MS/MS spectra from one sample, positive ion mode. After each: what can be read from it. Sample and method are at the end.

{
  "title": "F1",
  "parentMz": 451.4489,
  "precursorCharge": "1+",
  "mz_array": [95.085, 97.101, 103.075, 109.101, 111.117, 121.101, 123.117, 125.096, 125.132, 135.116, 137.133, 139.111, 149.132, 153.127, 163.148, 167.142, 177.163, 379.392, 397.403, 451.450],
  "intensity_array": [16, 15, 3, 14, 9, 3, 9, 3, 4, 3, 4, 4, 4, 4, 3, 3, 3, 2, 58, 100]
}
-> The ion is best explained as C30H59O2+. Observed at 69.1 min.
Assigned peaks: 95.085 C7H11+; 97.101 C7H13+; 103.075 C5H11O2+; 109.101 C8H13+; 111.117 C8H15+; 121.101 C9H13+; 123.117 C9H15+; 125.096 C8H13O+; 125.132 C9H17+; 135.116 C10H15+; 137.133 C10H17+; 139.111 C9H15O+; 149.132 C11H17+; 153.127 C10H17O+; 163.148 C12H19+; 167.142 C11H19O+; 177.163 C13H21+; 379.392 C26H51O+ loss of C4H8O; 397.403 C26H53O2+ loss of C4H6; 451.450 C30H59O2+ precursor

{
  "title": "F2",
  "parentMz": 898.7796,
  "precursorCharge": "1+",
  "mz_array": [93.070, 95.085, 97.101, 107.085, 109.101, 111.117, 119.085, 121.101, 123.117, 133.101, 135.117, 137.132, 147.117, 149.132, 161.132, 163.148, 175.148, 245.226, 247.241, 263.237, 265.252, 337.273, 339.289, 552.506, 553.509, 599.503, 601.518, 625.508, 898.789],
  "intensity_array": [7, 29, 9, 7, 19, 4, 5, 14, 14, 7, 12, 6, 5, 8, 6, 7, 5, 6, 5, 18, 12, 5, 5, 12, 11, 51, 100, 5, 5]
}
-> Level 3: TG 54:5 | C57H100O6 | [M+NH4]+. Observed at 70.2 min.
Assigned peaks: 93.070 C7H9+; 95.085 C7H11+; 97.101 C7H13+; 107.085 C8H11+; 109.101 C8H13+; 111.117 C8H15+; 119.085 C9H11+; 121.101 C9H13+; 123.117 C9H15+; 133.101 C10H13+; 135.117 C10H15+; 137.132 C10H17+; 147.117 C11H15+; 149.132 C11H17+; 161.132 C12H17+; 163.148 C12H19+; 175.148 C13H19+; 245.226 C18H29+; 247.241 C18H31+; 263.237 C18H31O+; 265.252 C18H33O+; 337.273 C21H37O3+; 339.289 C21H39O3+; 599.503 C39H67O4+; 601.518 C39H69O4+; 898.789 C57H104NO6+ precursor

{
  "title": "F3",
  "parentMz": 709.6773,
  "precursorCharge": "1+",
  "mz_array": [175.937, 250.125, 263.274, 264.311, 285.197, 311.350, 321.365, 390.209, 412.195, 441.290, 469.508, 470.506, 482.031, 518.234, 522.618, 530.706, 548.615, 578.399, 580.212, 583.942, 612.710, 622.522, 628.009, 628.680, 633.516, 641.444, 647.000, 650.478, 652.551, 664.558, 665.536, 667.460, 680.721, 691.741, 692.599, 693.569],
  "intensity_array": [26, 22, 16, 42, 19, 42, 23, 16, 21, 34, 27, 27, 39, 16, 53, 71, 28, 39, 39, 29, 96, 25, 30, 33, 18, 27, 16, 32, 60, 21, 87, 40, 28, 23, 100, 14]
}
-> Unassigned. Observed at 70.5 min.

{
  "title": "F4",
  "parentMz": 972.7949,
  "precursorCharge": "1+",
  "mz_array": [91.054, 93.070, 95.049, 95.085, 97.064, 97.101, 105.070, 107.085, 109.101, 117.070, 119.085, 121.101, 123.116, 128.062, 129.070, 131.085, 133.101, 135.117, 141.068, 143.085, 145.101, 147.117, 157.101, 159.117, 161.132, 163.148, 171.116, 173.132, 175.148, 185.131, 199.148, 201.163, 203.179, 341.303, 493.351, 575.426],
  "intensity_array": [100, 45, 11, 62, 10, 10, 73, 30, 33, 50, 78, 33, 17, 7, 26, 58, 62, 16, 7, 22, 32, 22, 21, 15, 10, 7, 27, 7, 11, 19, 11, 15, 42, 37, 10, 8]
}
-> Best ion formula, uncertain: C63H106NO6+. Observed at 70.6 min.
Assigned peaks: 91.054 C7H7+; 93.070 C7H9+; 95.049 C6H7O+; 95.085 C7H11+; 97.064 C6H9O+; 97.101 C7H13+; 105.070 C8H9+; 107.085 C8H11+; 109.101 C8H13+; 117.070 C9H9+; 119.085 C9H11+; 121.101 C9H13+; 123.116 C9H15+; 129.070 C10H9+; 131.085 C10H11+; 133.101 C10H13+; 135.117 C10H15+; 143.085 C11H11+; 145.101 C11H13+; 147.117 C11H15+; 157.101 C12H13+; 159.117 C12H15+; 161.132 C12H17+; 163.148 C12H19+; 171.116 C13H15+; 173.132 C13H17+; 175.148 C13H19+; 185.131 C14H17+; 199.148 C15H19+; 201.163 C15H21+; 203.179 C15H23+; 341.303 C21H41O3+; 493.351 C29H49O6+

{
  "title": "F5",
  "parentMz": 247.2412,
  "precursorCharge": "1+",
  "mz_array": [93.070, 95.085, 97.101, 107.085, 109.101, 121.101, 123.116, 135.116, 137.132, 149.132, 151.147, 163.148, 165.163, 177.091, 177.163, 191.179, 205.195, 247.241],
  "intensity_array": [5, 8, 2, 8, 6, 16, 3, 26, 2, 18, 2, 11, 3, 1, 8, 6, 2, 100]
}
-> The ion is C18H31+. Observed at 71.5 min.
Assigned peaks: 93.070 C7H9+ loss of C11H22; 95.085 C7H11+ loss of C11H20; 97.101 C7H13+ loss of C11H18; 107.085 C8H11+ loss of C10H20; 109.101 C8H13+ loss of C10H18; 121.101 C9H13+ loss of C9H18; 123.116 C9H15+ loss of C9H16; 135.116 C10H15+ loss of C8H16; 137.132 C10H17+ loss of C8H14; 149.132 C11H17+ loss of C7H14; 151.147 C11H19+ loss of C7H12; 163.148 C12H19+ loss of C6H12; 165.163 C12H21+ loss of C6H10; 177.163 C13H21+ loss of C5H10; 191.179 C14H23+ loss of C4H8; 205.195 C15H25+ loss of C3H6; 247.241 C18H31+ precursor

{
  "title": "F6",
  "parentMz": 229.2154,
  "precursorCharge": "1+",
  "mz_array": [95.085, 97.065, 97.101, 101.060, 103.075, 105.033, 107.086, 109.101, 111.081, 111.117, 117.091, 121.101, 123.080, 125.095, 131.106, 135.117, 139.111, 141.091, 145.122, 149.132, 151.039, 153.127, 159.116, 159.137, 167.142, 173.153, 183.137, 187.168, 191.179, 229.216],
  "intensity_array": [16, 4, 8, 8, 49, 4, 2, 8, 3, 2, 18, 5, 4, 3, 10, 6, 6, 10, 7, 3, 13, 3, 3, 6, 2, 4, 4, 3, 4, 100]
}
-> C14H29O2+; most likely C14H28O2 as [M+H]+. No structure assigned. Likely class: Fatty Acyls. Observed at 71.5 min.
Assigned peaks: 95.085 C7H11+ loss of C7H18O2; 97.065 C6H9O+ loss of C8H20O; 97.101 C7H13+ loss of C7H16O2; 101.060 C5H9O2+ loss of C9H20; 103.075 C5H11O2+ loss of C9H18; 107.086 C8H11+ loss of C6H18O2; 109.101 C8H13+ loss of C6H16O2; 111.081 C7H11O+ loss of C7H18O; 111.117 C8H15+ loss of C6H14O2; 117.091 C6H13O2+ loss of C8H16; 121.101 C9H13+ loss of C5H16O2; 125.095 C8H13O+ loss of C6H16O; 131.106 C7H15O2+ loss of C7H14; 145.122 C8H17O2+ loss of C6H12; 149.132 C11H17+ loss of C3H12O2; 159.137 C9H19O2+ loss of C5H10; 167.142 C11H19O+ loss of C3H10O; 173.153 C10H21O2+ loss of C4H8; 187.168 C11H23O2+ loss of C3H6; 229.216 C14H29O2+ precursor

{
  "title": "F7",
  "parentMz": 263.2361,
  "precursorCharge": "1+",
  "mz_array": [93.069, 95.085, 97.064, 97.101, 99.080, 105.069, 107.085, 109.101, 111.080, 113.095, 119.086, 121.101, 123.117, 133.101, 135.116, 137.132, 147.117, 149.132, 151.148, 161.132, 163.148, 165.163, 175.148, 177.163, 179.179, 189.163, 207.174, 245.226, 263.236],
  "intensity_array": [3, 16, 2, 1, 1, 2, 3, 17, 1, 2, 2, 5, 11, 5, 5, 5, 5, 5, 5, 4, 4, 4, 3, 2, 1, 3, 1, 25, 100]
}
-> The ion is C18H31O+. Observed at 71.7 min.
Assigned peaks: 93.069 C7H9+ loss of C11H22O; 95.085 C7H11+ loss of C11H20O; 97.064 C6H9O+ loss of C12H22; 97.101 C7H13+ loss of C11H18O; 99.080 C6H11O+ loss of C12H20; 105.069 C8H9+ loss of C10H22O; 107.085 C8H11+ loss of C10H20O; 109.101 C8H13+ loss of C10H18O; 111.080 C7H11O+ loss of C11H20; 113.095 C7H13O+ loss of C11H18; 119.086 C9H11+ loss of C9H20O; 121.101 C9H13+ loss of C9H18O; 123.117 C9H15+ loss of C9H16O; 133.101 C10H13+ loss of C8H18O; 135.116 C10H15+ loss of C8H16O; 137.132 C10H17+ loss of C8H14O; 147.117 C11H15+ loss of C7H16O; 149.132 C11H17+ loss of C7H14O; 151.148 C11H19+ loss of C7H12O; 161.132 C12H17+ loss of C6H14O; 163.148 C12H19+ loss of C6H12O; 165.163 C12H21+ loss of C6H10O; 175.148 C13H19+ loss of C5H12O; 177.163 C13H21+ loss of C5H10O; 179.179 C13H23+ loss of C5H8O; 189.163 C14H21+ loss of C4H10O; 207.174 C14H23O+ loss of C4H8; 245.226 C18H29+ loss of H2O; 263.236 C18H31O+ precursor

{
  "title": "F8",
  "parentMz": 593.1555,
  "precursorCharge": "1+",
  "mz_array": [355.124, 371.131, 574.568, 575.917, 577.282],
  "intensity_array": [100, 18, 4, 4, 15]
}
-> Unknown. Observed at 72.0 min.

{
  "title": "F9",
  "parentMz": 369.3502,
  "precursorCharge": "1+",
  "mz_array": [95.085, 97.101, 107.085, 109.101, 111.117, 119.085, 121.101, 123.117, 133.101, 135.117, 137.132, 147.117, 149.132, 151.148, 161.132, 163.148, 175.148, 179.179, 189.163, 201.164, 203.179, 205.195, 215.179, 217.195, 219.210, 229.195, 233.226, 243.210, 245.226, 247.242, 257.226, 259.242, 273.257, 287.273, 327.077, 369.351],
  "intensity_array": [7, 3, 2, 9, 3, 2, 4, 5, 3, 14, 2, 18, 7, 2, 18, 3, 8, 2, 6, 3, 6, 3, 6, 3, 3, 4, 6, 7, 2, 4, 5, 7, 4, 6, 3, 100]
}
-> The ion is C27H45+. Observed at 72.2 min.
Assigned peaks: 95.085 C7H11+; 97.101 C7H13+; 107.085 C8H11+; 109.101 C8H13+; 111.117 C8H15+; 119.085 C9H11+; 121.101 C9H13+; 123.117 C9H15+; 133.101 C10H13+; 135.117 C10H15+; 137.132 C10H17+; 147.117 C11H15+; 149.132 C11H17+; 151.148 C11H19+; 161.132 C12H17+; 163.148 C12H19+; 175.148 C13H19+ loss of C14H26; 179.179 C13H23+ loss of C14H22; 189.163 C14H21+ loss of C13H24; 201.164 C15H21+ loss of C12H24; 203.179 C15H23+ loss of C12H22; 205.195 C15H25+ loss of C12H20; 215.179 C16H23+ loss of C11H22; 217.195 C16H25+ loss of C11H20; 219.210 C16H27+ loss of C11H18; 229.195 C17H25+ loss of C10H20; 233.226 C17H29+ loss of C10H16; 243.210 C18H27+ loss of C9H18; 245.226 C18H29+ loss of C9H16; 247.242 C18H31+ loss of C9H14; 257.226 C19H29+ loss of C8H16; 259.242 C19H31+ loss of C8H14; 273.257 C20H33+ loss of C7H12; 287.273 C21H35+ loss of C6H10; 369.351 C27H45+ precursor

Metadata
Organism: Mus musculus
Instrument: LTQ Orbitrap Velos
Treatment: mock (PBS)
Strain: C57BL/6J
Material: brain cortex
Time: 4 days
Extract: MPLEx chloroform/methanol, lipid phase
Method: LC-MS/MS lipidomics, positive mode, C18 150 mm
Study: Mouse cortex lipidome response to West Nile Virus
Tags: omics, lipidomics, WNV
